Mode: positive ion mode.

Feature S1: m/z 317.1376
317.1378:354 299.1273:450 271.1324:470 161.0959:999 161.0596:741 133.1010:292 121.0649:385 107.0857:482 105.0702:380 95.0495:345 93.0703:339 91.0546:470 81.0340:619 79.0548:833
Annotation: Ion C18H21O5+, likely [M+H]+ of C18H20O5; structure open. Estimated probability 0.85. Energy setting: 27.5.
Fragment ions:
  m/z 317.1378 precursor
  m/z 299.1273 C18H19O4+ (loss of H2O)
  m/z 271.1324 C17H19O3+ (loss of CH2O2)
  m/z 161.0959 C11H13O+
  m/z 161.0596 C10H9O2+
  m/z 133.1010 C10H13+
  m/z 121.0649 C8H9O+
  m/z 107.0857 C8H11+
  m/z 105.0702 C8H9+
  m/z 95.0495 C6H7O+
  m/z 93.0703 C7H9+
  m/z 91.0546 C7H7+
  m/z 81.0340 C5H5O+
  m/z 79.0548 C6H7+
Chance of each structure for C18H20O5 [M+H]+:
  0.08 5beta-Hydroxy-cis-dehydrocrotonin, CC1CCC2(O)C=CC(=O)CC2C12CC(c1ccoc1)OC2=O
  0.04 CC12CC(c3ccoc3)OC(=O)C1CCC1C(=O)C=CC(O)C12 (in silico)
  0.88 none of these

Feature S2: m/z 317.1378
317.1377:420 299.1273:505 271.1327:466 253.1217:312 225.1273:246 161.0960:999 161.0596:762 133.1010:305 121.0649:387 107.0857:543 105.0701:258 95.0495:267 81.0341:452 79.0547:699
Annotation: Ion formula C18H21O5+; adduct and structure open. Estimated probability 1.00. Energy setting: 27.5.
Fragment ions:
  m/z 317.1377 precursor
  m/z 299.1273 C18H19O4+ (loss of H2O)
  m/z 271.1327 C17H19O3+ (loss of CH2O2)
  m/z 253.1217 C17H17O2+ (loss of CH2O2 + H2O)
  m/z 225.1273 C16H17O+ (loss of C2H4O4)
  m/z 161.0960 C11H13O+
  m/z 161.0596 C10H9O2+
  m/z 133.1010 C10H13+
  m/z 121.0649 C8H9O+
  m/z 107.0857 C8H11+
  m/z 105.0701 C8H9+
  m/z 95.0495 C6H7O+
  m/z 81.0341 C5H5O+
  m/z 79.0547 C6H7+

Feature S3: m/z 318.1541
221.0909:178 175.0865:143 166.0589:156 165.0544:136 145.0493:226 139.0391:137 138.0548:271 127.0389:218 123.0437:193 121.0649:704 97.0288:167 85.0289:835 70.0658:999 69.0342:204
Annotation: Ion formula C14H24NO7+; adduct and structure open. Estimated probability 1.00. Energy setting: 27.5.
Fragment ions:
  m/z 165.0544 C9H9O3+
  m/z 145.0493 C6H9O4+
  m/z 139.0391 C7H7O3+
  m/z 127.0389 C6H7O3+
  m/z 123.0437 C7H7O2+
  m/z 121.0649 C8H9O+
  m/z 97.0288 C5H5O2+
  m/z 85.0289 C4H5O2+
  m/z 69.0342 C4H5O+

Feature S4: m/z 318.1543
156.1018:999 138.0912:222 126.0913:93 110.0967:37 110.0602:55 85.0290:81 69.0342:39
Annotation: Ion C14H24NO7+, likely [M+H]+ of C14H23NO7; structure open. Estimated probability 0.98. Energy setting: 27.5.
Fragment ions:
  m/z 156.1018 C8H14NO2+
  m/z 138.0912 C8H12NO+
  m/z 126.0913 C7H12NO+
  m/z 110.0602 C6H8NO+
  m/z 85.0290 C4H5O2+

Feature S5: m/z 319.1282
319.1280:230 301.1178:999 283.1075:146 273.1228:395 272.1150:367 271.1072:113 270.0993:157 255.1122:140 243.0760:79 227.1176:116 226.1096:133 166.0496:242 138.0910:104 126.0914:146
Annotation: Ion C16H19N2O5+, likely [M+H]+ of C16H18N2O5; structure open. Estimated probability 0.78. Energy setting: 27.5.
Fragment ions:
  m/z 319.1280 precursor
  m/z 301.1178 C16H17N2O4+ (loss of H2O)
  m/z 283.1075 C16H15N2O3+ (loss of 2 H2O)
  m/z 273.1228 C15H17N2O3+ (loss of CH2O2)
  m/z 272.1150 C15H16N2O3+•
  m/z 271.1072 C15H15N2O3+ (loss of CH4O2)
  m/z 270.0993 C15H14N2O3+•
  m/z 255.1122 C15H15N2O2+ (loss of CH2O2 + H2O)
  m/z 243.0760 C13H11N2O3+ (loss of C3H8O2)
  m/z 227.1176 C14H15N2O+ (loss of C2H4O4)
  m/z 226.1096 C14H14N2O+•
  m/z 166.0496 C8H8NO3+
  m/z 138.0910 C8H12NO+
  m/z 126.0914 C7H12NO+

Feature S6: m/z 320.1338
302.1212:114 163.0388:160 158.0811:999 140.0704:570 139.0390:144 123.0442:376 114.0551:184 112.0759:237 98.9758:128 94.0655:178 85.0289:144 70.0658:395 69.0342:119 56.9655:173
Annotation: Ion formula C13H22NO8+; adduct and structure open. Estimated probability 1.00. Energy setting: 27.5.
Fragment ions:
  m/z 163.0388 C9H7O3+
  m/z 158.0811 C7H12NO3+
  m/z 140.0704 C7H10NO2+
  m/z 139.0390 C7H7O3+
  m/z 123.0442 C7H7O2+
  m/z 114.0551 C5H8NO2+
  m/z 112.0759 C6H10NO+
  m/z 94.0655 C6H8N+
  m/z 85.0289 C4H5O2+
  m/z 70.0658 C4H8N+
  m/z 69.0342 C4H5O+

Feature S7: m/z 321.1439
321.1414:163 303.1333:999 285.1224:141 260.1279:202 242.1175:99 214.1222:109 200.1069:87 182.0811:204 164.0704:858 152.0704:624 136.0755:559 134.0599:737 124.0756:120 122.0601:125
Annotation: Ion formula C16H21N2O5+; adduct and structure open. Estimated probability 0.94. Energy setting: 27.5.
Fragment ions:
  m/z 321.1414 precursor
  m/z 303.1333 C16H19N2O4+ (loss of H2O)
  m/z 285.1224 C16H17N2O3+ (loss of 2 H2O)
  m/z 260.1279 C15H18NO3+ (loss of CH3NO2)
  m/z 242.1175 C15H16NO2+ (loss of CH5NO3)
  m/z 214.1222 C14H16NO+
  m/z 200.1069 C13H14NO+
  m/z 182.0811 C9H12NO3+
  m/z 164.0704 C9H10NO2+
  m/z 152.0704 C8H10NO2+
  m/z 136.0755 C8H10NO+
  m/z 134.0599 C8H8NO+
  m/z 124.0756 C7H10NO+
  m/z 122.0601 C7H8NO+
Chance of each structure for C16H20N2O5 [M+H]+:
  0.07 CC1=C(O)C(=CO)C(CO)=CN1Cc1cnc(C)c(O)c1CO
  0.05 Cc1ncc(CO)c(Cc2nc(C)c(O)c(CO)c2CO)c1O
  0.04 Cc1ncc(Cc2nc(C)c(O)c(CO)c2CO)c(CO)c1O
  0.84 none of these

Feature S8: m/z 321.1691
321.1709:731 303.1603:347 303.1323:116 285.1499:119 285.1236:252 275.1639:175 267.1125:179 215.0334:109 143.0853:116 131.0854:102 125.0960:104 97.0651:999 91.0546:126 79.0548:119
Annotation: Ion formula C18H25O5+; adduct and structure open. Estimated probability 1.00. Energy setting: 27.5.
Fragment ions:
  m/z 321.1709 precursor
  m/z 275.1639 C17H23O3+ (loss of CH2O2)
  m/z 143.0853 C11H11+
  m/z 131.0854 C10H11+
  m/z 125.0960 C8H13O+
  m/z 97.0651 C6H9O+
  m/z 91.0546 C7H7+
  m/z 79.0548 C6H7+

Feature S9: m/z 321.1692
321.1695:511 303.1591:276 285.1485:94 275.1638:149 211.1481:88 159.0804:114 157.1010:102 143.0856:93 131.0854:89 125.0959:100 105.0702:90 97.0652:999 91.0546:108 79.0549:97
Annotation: Ion formula C18H25O5+; adduct and structure open. Estimated probability 1.00. Energy setting: 27.5.
Fragment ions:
  m/z 321.1695 precursor
  m/z 303.1591 C18H23O4+ (loss of H2O)
  m/z 285.1485 C18H21O3+ (loss of 2 H2O)
  m/z 275.1638 C17H23O3+ (loss of CH2O2)
  m/z 211.1481 C16H19+
  m/z 159.0804 C11H11O+
  m/z 157.1010 C12H13+
  m/z 143.0856 C11H11+
  m/z 131.0854 C10H11+
  m/z 125.0959 C8H13O+
  m/z 105.0702 C8H9+
  m/z 97.0652 C6H9O+
  m/z 91.0546 C7H7+
  m/z 79.0549 C6H7+

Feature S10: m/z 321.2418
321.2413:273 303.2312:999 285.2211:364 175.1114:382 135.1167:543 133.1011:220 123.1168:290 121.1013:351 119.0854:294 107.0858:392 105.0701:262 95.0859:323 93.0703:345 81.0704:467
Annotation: Ion formula C20H33O3+; adduct and structure open. Estimated probability 1.00. Energy setting: 27.5.
Fragment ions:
  m/z 321.2413 precursor
  m/z 303.2312 C20H31O2+ (loss of H2O)
  m/z 285.2211 C20H29O+ (loss of 2 H2O)
  m/z 175.1114 C12H15O+
  m/z 135.1167 C10H15+
  m/z 133.1011 C10H13+
  m/z 123.1168 C9H15+
  m/z 121.1013 C9H13+
  m/z 119.0854 C9H11+
  m/z 107.0858 C8H11+
  m/z 105.0701 C8H9+
  m/z 95.0859 C7H11+
  m/z 93.0703 C7H9+
  m/z 81.0704 C6H9+

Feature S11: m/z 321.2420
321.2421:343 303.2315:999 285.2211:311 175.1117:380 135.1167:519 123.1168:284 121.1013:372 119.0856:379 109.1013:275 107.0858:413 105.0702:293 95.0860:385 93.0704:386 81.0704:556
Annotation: Ion formula C20H33O3+; adduct and structure open. Estimated probability 1.00. Energy setting: 27.5.
Fragment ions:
  m/z 321.2421 precursor
  m/z 303.2315 C20H31O2+ (loss of H2O)
  m/z 285.2211 C20H29O+ (loss of 2 H2O)
  m/z 175.1117 C12H15O+
  m/z 135.1167 C10H15+
  m/z 123.1168 C9H15+
  m/z 121.1013 C9H13+
  m/z 119.0856 C9H11+
  m/z 109.1013 C8H13+
  m/z 107.0858 C8H11+
  m/z 105.0702 C8H9+
  m/z 95.0860 C7H11+
  m/z 93.0704 C7H9+
  m/z 81.0704 C6H9+

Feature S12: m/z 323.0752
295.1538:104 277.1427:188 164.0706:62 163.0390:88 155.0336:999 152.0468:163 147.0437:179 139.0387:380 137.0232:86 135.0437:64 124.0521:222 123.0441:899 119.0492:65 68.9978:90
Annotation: Ion C15H15O8+, likely [M+H]+ of C15H14O8; structure open. Class: Flavonoids. Estimated probability 0.97. Energy setting: 27.5.
Fragment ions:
  m/z 163.0390 C9H7O3+
  m/z 155.0336 C7H7O4+
  m/z 152.0468 C8H8O3+•
  m/z 147.0437 C9H7O2+
  m/z 139.0387 C7H7O3+
  m/z 137.0232 C7H5O3+
  m/z 135.0437 C8H7O2+
  m/z 124.0521 C7H8O2+•
  m/z 123.0441 C7H7O2+
  m/z 119.0492 C8H7O+
  m/z 68.9978 C3HO2+

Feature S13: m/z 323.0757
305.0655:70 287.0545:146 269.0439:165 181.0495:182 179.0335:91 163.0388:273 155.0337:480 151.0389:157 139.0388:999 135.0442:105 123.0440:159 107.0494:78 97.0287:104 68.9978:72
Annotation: Ion C15H15O8+, likely [M+H]+ of C15H14O8; structure open. Estimated probability 0.98. Energy setting: 27.5.
Fragment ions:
  m/z 305.0655 C15H13O7+ (loss of H2O)
  m/z 287.0545 C15H11O6+ (loss of 2 H2O)
  m/z 269.0439 C15H9O5+ (loss of 3 H2O)
  m/z 181.0495 C9H9O4+
  m/z 179.0335 C9H7O4+
  m/z 163.0388 C9H7O3+
  m/z 155.0337 C7H7O4+
  m/z 151.0389 C8H7O3+
  m/z 139.0388 C7H7O3+
  m/z 135.0442 C8H7O2+
  m/z 123.0440 C7H7O2+
  m/z 107.0494 C7H7O+
  m/z 97.0287 C5H5O2+
  m/z 68.9978 C3HO2+
Chance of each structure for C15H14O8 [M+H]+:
  0.06 O=C1C=C(C2Oc3cc(O)cc(O)c3CC2O)CC(C(=O)O)O1
  0.04 2-(3,4-dihydroxyphenyl)-4H-chromene-2,3,3,5,7-pentol, Oc1cc(O)c2c(c1)OC(O)(c1ccc(O)c(O)c1)C(O)(O)C2
  0.03 Leucodelphinidin, Oc1cc(O)c2c(c1)OC(c1cc(O)c(O)c(O)c1)C(O)C2O
  0.87 none of these

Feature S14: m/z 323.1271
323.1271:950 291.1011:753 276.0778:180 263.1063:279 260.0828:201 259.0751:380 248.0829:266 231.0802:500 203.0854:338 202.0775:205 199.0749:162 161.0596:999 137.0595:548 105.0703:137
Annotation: Ion formula C20H19O4+; adduct and structure open. Estimated probability 1.00. Energy setting: 27.5.
Fragment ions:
  m/z 323.1271 precursor
  m/z 291.1011 C19H15O3+ (loss of CH4O)
  m/z 276.0778 C18H12O3+•
  m/z 263.1063 C18H15O2+ (loss of C2H4O2)
  m/z 260.0828 C18H12O2+•
  m/z 259.0751 C18H11O2+ (loss of C2H8O2)
  m/z 248.0829 C17H12O2+•
  m/z 231.0802 C17H11O+ (loss of C3H8O3)
  m/z 203.0854 C16H11+
  m/z 202.0775 C16H10+•
  m/z 199.0749 C13H11O2+
  m/z 161.0596 C10H9O2+
  m/z 137.0595 C8H9O2+
  m/z 105.0703 C8H9+

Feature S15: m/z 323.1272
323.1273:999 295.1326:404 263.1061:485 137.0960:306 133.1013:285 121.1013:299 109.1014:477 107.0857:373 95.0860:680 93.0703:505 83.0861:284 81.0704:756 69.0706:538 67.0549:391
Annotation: Ion formula C20H19O4+; adduct and structure open. Estimated probability 0.97. Energy setting: 27.5.
Fragment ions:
  m/z 323.1273 precursor
  m/z 295.1326 C19H19O3+ (loss of CO)
  m/z 263.1061 C18H15O2+ (loss of C2H4O2)
  m/z 137.0960 C9H13O+
  m/z 133.1013 C10H13+
  m/z 121.1013 C9H13+
  m/z 109.1014 C8H13+
  m/z 107.0857 C8H11+
  m/z 95.0860 C7H11+
  m/z 93.0703 C7H9+
  m/z 83.0861 C6H11+
  m/z 81.0704 C6H9+
  m/z 69.0706 C5H9+
  m/z 67.0549 C5H7+

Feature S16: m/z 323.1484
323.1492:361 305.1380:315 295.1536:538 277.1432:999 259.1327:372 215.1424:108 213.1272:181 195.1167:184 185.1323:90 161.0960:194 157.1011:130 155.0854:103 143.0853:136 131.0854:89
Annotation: Ion C17H23O6+, likely [M+H]+ of C17H22O6; structure open. Estimated probability 0.84. Energy setting: 27.5.
Fragment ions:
  m/z 323.1492 precursor
  m/z 305.1380 C17H21O5+ (loss of H2O)
  m/z 295.1536 C16H23O5+ (loss of CO)
  m/z 277.1432 C16H21O4+ (loss of CH2O2)
  m/z 259.1327 C16H19O3+ (loss of CH2O2 + H2O)
  m/z 215.1424 C15H19O+
  m/z 213.1272 C15H17O+
  m/z 195.1167 C15H15+
  m/z 185.1323 C14H17+
  m/z 161.0960 C11H13O+
  m/z 157.1011 C12H13+
  m/z 155.0854 C12H11+
  m/z 143.0853 C11H11+
  m/z 131.0854 C10H11+
Chance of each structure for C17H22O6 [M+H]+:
  0.08 CC1CCC23C4C(=O)OC2(OC2OC(=O)C4C2(C)C3(C)C)C1O
  0.05 CC(C)(C)C1CC2OC(=O)C34CCCC23C12C(OC(=O)C2O)O4
  0.04 CC(C)(C)C12CC3OC(=O)C4(CCCC34C13COC(=O)C3O)O2
  0.83 none of these

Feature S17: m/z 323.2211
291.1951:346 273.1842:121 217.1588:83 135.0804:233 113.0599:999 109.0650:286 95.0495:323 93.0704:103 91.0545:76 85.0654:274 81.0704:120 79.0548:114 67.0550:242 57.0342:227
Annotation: Ion formula C19H31O4+; adduct and structure open. Estimated probability 0.99. Energy setting: 27.5.
Fragment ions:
  m/z 291.1951 C18H27O3+ (loss of CH4O)
  m/z 273.1842 C18H25O2+ (loss of CH6O2)
  m/z 217.1588 C15H21O+
  m/z 135.0804 C9H11O+
  m/z 113.0599 C6H9O2+
  m/z 109.0650 C7H9O+
  m/z 95.0495 C6H7O+
  m/z 93.0704 C7H9+
  m/z 91.0545 C7H7+
  m/z 85.0654 C5H9O+
  m/z 81.0704 C6H9+
  m/z 79.0548 C6H7+
  m/z 67.0550 C5H7+
  m/z 57.0342 C3H5O+

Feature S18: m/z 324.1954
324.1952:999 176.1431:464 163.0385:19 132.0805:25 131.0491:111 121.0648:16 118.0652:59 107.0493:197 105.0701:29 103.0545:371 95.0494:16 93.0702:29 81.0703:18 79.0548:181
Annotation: Ion formula C21H26NO2+; adduct and structure open. Estimated probability 0.99. Energy setting: 27.5.
Fragment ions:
  m/z 324.1952 precursor
  m/z 176.1431 C12H18N+
  m/z 132.0805 C9H10N+
  m/z 131.0491 C9H7O+
  m/z 118.0652 C8H8N+
  m/z 107.0493 C7H7O+
  m/z 105.0701 C8H9+
  m/z 103.0545 C8H7+
  m/z 93.0702 C7H9+
  m/z 79.0548 C6H7+

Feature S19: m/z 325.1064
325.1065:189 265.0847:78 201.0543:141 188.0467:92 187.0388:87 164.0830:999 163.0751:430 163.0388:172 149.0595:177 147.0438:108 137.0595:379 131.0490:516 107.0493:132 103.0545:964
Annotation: Ion formula C19H17O5+; adduct and structure open. Estimated probability 1.00. Energy setting: 27.5.
Fragment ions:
  m/z 325.1065 precursor
  m/z 265.0847 C17H13O3+ (loss of C2H4O2)
  m/z 201.0543 C12H9O3+
  m/z 187.0388 C11H7O3+
  m/z 164.0830 C10H12O2+•
  m/z 163.0751 C10H11O2+
  m/z 163.0388 C9H7O3+
  m/z 149.0595 C9H9O2+
  m/z 147.0438 C9H7O2+
  m/z 137.0595 C8H9O2+
  m/z 131.0490 C9H7O+
  m/z 107.0493 C7H7O+
  m/z 103.0545 C8H7+

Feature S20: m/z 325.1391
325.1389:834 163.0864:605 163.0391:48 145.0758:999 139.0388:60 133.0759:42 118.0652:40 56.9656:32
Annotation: Ion C15H21N2O6+, likely [M+H]+ of C15H20N2O6; structure open. Class: Organooxygen compounds. Estimated probability 0.98. Energy setting: 27.5.
Fragment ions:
  m/z 325.1389 precursor
  m/z 163.0864 C9H11N2O+
  m/z 163.0391 C9H7O3+
  m/z 145.0758 C9H9N2+
  m/z 139.0388 C7H7O3+
  m/z 133.0759 C8H9N2+
  m/z 118.0652 C8H8N+
Chance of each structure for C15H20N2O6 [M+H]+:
  0.14 Cc1ccc2nc(COC3OC(CO)C(O)C(O)C3O)[nH]c2c1 (in silico)
  0.86 none of these

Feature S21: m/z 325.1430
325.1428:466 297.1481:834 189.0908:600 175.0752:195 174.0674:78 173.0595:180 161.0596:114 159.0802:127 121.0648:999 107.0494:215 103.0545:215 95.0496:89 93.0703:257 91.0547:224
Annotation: Ion formula C20H21O4+; adduct and structure open. Estimated probability 0.99. Energy setting: 27.5.
Fragment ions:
  m/z 325.1428 precursor
  m/z 297.1481 C19H21O3+ (loss of CO)
  m/z 189.0908 C12H13O2+
  m/z 175.0752 C11H11O2+
  m/z 173.0595 C11H9O2+
  m/z 161.0596 C10H9O2+
  m/z 159.0802 C11H11O+
  m/z 121.0648 C8H9O+
  m/z 107.0494 C7H7O+
  m/z 103.0545 C8H7+
  m/z 95.0496 C6H7O+
  m/z 93.0703 C7H9+
  m/z 91.0547 C7H7+

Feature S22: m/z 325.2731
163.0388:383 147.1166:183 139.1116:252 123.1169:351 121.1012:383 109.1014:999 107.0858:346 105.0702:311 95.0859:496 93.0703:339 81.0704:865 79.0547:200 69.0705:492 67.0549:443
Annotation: Ion formula C20H37O3+; adduct and structure open. Estimated probability 1.00. Energy setting: 27.5.
Fragment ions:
  m/z 147.1166 C11H15+
  m/z 139.1116 C9H15O+
  m/z 123.1169 C9H15+
  m/z 121.1012 C9H13+
  m/z 109.1014 C8H13+
  m/z 107.0858 C8H11+
  m/z 105.0702 C8H9+
  m/z 95.0859 C7H11+
  m/z 93.0703 C7H9+
  m/z 81.0704 C6H9+
  m/z 79.0547 C6H7+
  m/z 69.0705 C5H9+
  m/z 67.0549 C5H7+

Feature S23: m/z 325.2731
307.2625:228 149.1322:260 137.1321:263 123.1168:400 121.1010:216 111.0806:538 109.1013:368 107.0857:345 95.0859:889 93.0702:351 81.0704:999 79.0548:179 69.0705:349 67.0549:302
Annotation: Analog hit: FA 18:2;O | [M+H]+ | delta +28.0313 | +C2H4. Ion C20H37O3+, neutral C20H36O3. Reads as C2H4 more (chain two carbons longer, or two methyls). Treat the relationship as a lead only. Energy setting: 27.5.
Fragment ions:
  m/z 307.2625 C20H35O2+ (loss of H2O)
  m/z 149.1322 C11H17+
  m/z 137.1321 C10H17+
  m/z 123.1168 C9H15+
  m/z 121.1010 C9H13+
  m/z 111.0806 C7H11O+
  m/z 109.1013 C8H13+
  m/z 107.0857 C8H11+
  m/z 95.0859 C7H11+
  m/z 93.0702 C7H9+
  m/z 81.0704 C6H9+
  m/z 79.0548 C6H7+
  m/z 69.0705 C5H9+
  m/z 67.0549 C5H7+

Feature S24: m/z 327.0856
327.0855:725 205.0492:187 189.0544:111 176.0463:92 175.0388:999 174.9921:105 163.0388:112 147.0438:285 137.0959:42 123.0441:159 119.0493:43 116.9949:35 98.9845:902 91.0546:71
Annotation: Ion formula C18H15O6+; adduct and structure open. Estimated probability 1.00. Energy setting: 27.5.
Fragment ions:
  m/z 327.0855 precursor
  m/z 205.0492 C11H9O4+
  m/z 189.0544 C11H9O3+
  m/z 175.0388 C10H7O3+
  m/z 163.0388 C9H7O3+
  m/z 147.0438 C9H7O2+
  m/z 123.0441 C7H7O2+
  m/z 119.0493 C8H7O+
  m/z 91.0546 C7H7+

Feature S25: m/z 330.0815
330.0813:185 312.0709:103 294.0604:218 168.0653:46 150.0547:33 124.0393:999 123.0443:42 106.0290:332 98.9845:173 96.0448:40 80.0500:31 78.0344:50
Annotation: Ion formula C13H16NO9+; adduct and structure open. Estimated probability 0.95. Energy setting: 27.5.
Fragment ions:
  m/z 330.0813 precursor
  m/z 312.0709 C13H14NO8+ (loss of H2O)
  m/z 294.0604 C13H12NO7+ (loss of 2 H2O)
  m/z 168.0653 C8H10NO3+
  m/z 124.0393 C6H6NO2+
  m/z 123.0443 C7H7O2+
  m/z 106.0290 C6H4NO+
  m/z 96.0448 C5H6NO+
  m/z 78.0344 C5H4N+

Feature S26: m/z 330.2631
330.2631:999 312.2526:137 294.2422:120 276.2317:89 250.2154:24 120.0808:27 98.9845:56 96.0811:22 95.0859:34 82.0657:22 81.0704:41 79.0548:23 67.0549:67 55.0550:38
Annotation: Ion C18H36NO4+, likely [M+H]+ of C18H35NO4; structure open. Estimated probability 0.92. Energy setting: 27.5.
Fragment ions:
  m/z 330.2631 precursor
  m/z 312.2526 C18H34NO3+ (loss of H2O)
  m/z 294.2422 C18H32NO2+ (loss of 2 H2O)
  m/z 276.2317 C18H30NO+ (loss of 3 H2O)
  m/z 250.2154 C16H28NO+ (loss of C2H8O3)
  m/z 120.0808 C8H10N+
  m/z 96.0811 C6H10N+
  m/z 95.0859 C7H11+
  m/z 82.0657 C5H8N+
  m/z 81.0704 C6H9+
  m/z 79.0548 C6H7+
  m/z 67.0549 C5H7+
  m/z 55.0550 C4H7+

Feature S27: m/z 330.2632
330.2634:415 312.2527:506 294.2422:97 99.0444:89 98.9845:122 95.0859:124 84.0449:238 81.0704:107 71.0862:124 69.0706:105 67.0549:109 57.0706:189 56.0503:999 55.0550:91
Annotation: Ion formula C18H36NO4+; adduct and structure open. Estimated probability 0.99. Energy setting: 27.5.
Fragment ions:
  m/z 330.2634 precursor
  m/z 312.2527 C18H34NO3+ (loss of H2O)
  m/z 294.2422 C18H32NO2+ (loss of 2 H2O)
  m/z 99.0444 C5H7O2+
  m/z 95.0859 C7H11+
  m/z 84.0449 C4H6NO+
  m/z 81.0704 C6H9+
  m/z 71.0862 C5H11+
  m/z 69.0706 C5H9+
  m/z 67.0549 C5H7+
  m/z 57.0706 C4H9+
  m/z 56.0503 C3H6N+
  m/z 55.0550 C4H7+

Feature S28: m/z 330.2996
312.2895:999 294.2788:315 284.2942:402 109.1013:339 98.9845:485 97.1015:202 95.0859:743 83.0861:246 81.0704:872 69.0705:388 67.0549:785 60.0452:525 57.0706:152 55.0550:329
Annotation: Ion C19H40NO3+, likely [M+H]+ of C19H39NO3; structure open. Estimated probability 0.98. Energy setting: 27.5.
Fragment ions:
  m/z 312.2895 C19H38NO2+ (loss of H2O)
  m/z 294.2788 C19H36NO+ (loss of 2 H2O)
  m/z 284.2942 C18H38NO+ (loss of CH2O2)
  m/z 109.1013 C8H13+
  m/z 97.1015 C7H13+
  m/z 95.0859 C7H11+
  m/z 83.0861 C6H11+
  m/z 81.0704 C6H9+
  m/z 69.0705 C5H9+
  m/z 67.0549 C5H7+
  m/z 60.0452 C2H6NO+
  m/z 57.0706 C4H9+
  m/z 55.0550 C4H7+
Chance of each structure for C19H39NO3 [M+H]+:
  0.26 N-[(2S,3R)-1,3-dihydroxyoctadecan-2-yl]formamide, CCCCCCCCCCCCCCCC(O)C(CO)NC=O
  0.74 none of these

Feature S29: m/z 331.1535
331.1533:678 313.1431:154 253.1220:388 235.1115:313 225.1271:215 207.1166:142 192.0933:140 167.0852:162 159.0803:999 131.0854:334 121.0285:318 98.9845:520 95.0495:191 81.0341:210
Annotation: Ion C19H23O5+, likely [M+H]+ of C19H22O5; structure open. Estimated probability 0.91. Energy setting: 27.5.
Fragment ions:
  m/z 331.1533 precursor
  m/z 313.1431 C19H21O4+ (loss of H2O)
  m/z 253.1220 C17H17O2+ (loss of C2H6O3)
  m/z 235.1115 C17H15O+ (loss of C2H8O4)
  m/z 225.1271 C16H17O+
  m/z 207.1166 C16H15+
  m/z 192.0933 C15H12+•
  m/z 167.0852 C13H11+
  m/z 159.0803 C11H11O+
  m/z 131.0854 C10H11+
  m/z 121.0285 C7H5O2+
  m/z 95.0495 C6H7O+
  m/z 81.0341 C5H5O+
Chance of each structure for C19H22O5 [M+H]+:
  0.43 COC(=O)C1=CCCC2C1CCC1C(=O)OC(c3ccoc3)CC12
  0.08 CC12CCC3C(=O)OC(c4ccoc4)CC3(C)C1C(=O)C=CC2O
  0.05 CC1C(O)c2occ3c2C(CCC3)C12CC(c1ccoc1)OC2O
  0.44 none of these

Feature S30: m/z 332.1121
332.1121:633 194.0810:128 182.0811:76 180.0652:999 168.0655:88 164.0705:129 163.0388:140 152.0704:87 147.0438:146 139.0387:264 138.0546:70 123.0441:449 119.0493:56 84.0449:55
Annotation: Ion C17H18NO6+, likely [M+H]+ of C17H17NO6; structure open. Estimated probability 0.94. Energy setting: 27.5.
Fragment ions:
  m/z 332.1121 precursor
  m/z 194.0810 C10H12NO3+
  m/z 182.0811 C9H12NO3+
  m/z 180.0652 C9H10NO3+
  m/z 168.0655 C8H10NO3+
  m/z 164.0705 C9H10NO2+
  m/z 163.0388 C9H7O3+
  m/z 152.0704 C8H10NO2+
  m/z 147.0438 C9H7O2+
  m/z 139.0387 C7H7O3+
  m/z 138.0546 C7H8NO2+
  m/z 123.0441 C7H7O2+
  m/z 119.0493 C8H7O+
  m/z 84.0449 C4H6NO+

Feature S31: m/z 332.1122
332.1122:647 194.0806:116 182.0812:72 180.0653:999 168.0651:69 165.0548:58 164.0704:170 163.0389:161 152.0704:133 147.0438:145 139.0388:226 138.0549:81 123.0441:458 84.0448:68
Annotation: Ion formula C17H18NO6+; adduct and structure open. Estimated probability 1.00. Energy setting: 27.5.
Fragment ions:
  m/z 332.1122 precursor
  m/z 194.0806 C10H12NO3+
  m/z 182.0812 C9H12NO3+
  m/z 180.0653 C9H10NO3+
  m/z 168.0651 C8H10NO3+
  m/z 165.0548 C9H9O3+
  m/z 164.0704 C9H10NO2+
  m/z 163.0389 C9H7O3+
  m/z 152.0704 C8H10NO2+
  m/z 147.0438 C9H7O2+
  m/z 139.0388 C7H7O3+
  m/z 138.0549 C7H8NO2+
  m/z 123.0441 C7H7O2+
  m/z 84.0448 C4H6NO+

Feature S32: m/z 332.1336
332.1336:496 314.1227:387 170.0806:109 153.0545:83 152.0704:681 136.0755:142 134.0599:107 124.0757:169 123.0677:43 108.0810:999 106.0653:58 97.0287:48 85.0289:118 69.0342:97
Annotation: Ion formula C14H22NO8+; adduct and structure open. Class: Pyridines and derivatives. Estimated probability 1.00. Energy setting: 27.5.
Fragment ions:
  m/z 332.1336 precursor
  m/z 314.1227 C14H20NO7+ (loss of H2O)
  m/z 170.0806 C8H12NO3+
  m/z 153.0545 C8H9O3+
  m/z 152.0704 C8H10NO2+
  m/z 136.0755 C8H10NO+
  m/z 134.0599 C8H8NO+
  m/z 124.0757 C7H10NO+
  m/z 108.0810 C7H10N+
  m/z 106.0653 C7H8N+
  m/z 97.0287 C5H5O2+
  m/z 85.0289 C4H5O2+
  m/z 69.0342 C4H5O+

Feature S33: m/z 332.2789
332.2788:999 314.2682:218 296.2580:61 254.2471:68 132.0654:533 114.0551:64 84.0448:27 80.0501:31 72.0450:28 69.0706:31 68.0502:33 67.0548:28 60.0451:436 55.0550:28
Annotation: Ion C18H38NO4+, likely [M+H]+ of C18H37NO4; structure open. Estimated probability 0.99. Energy setting: 27.5.
Fragment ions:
  m/z 332.2788 precursor
  m/z 314.2682 C18H36NO3+ (loss of H2O)
  m/z 296.2580 C18H34NO2+ (loss of 2 H2O)
  m/z 254.2471 C16H32NO+ (loss of C2H6O3)
  m/z 132.0654 C5H10NO3+
  m/z 114.0551 C5H8NO2+
  m/z 84.0448 C4H6NO+
  m/z 80.0501 C5H6N+
  m/z 72.0450 C3H6NO+
  m/z 69.0706 C5H9+
  m/z 68.0502 C4H6N+
  m/z 67.0548 C5H7+
  m/z 60.0451 C2H6NO+
  m/z 55.0550 C4H7+

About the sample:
Source given for the study: Dioscorea bulbifera
Instrument: Q Exactive
Study: Reference metabolome of Dioscorea bulbifera, several tissues, redundant spectra removed
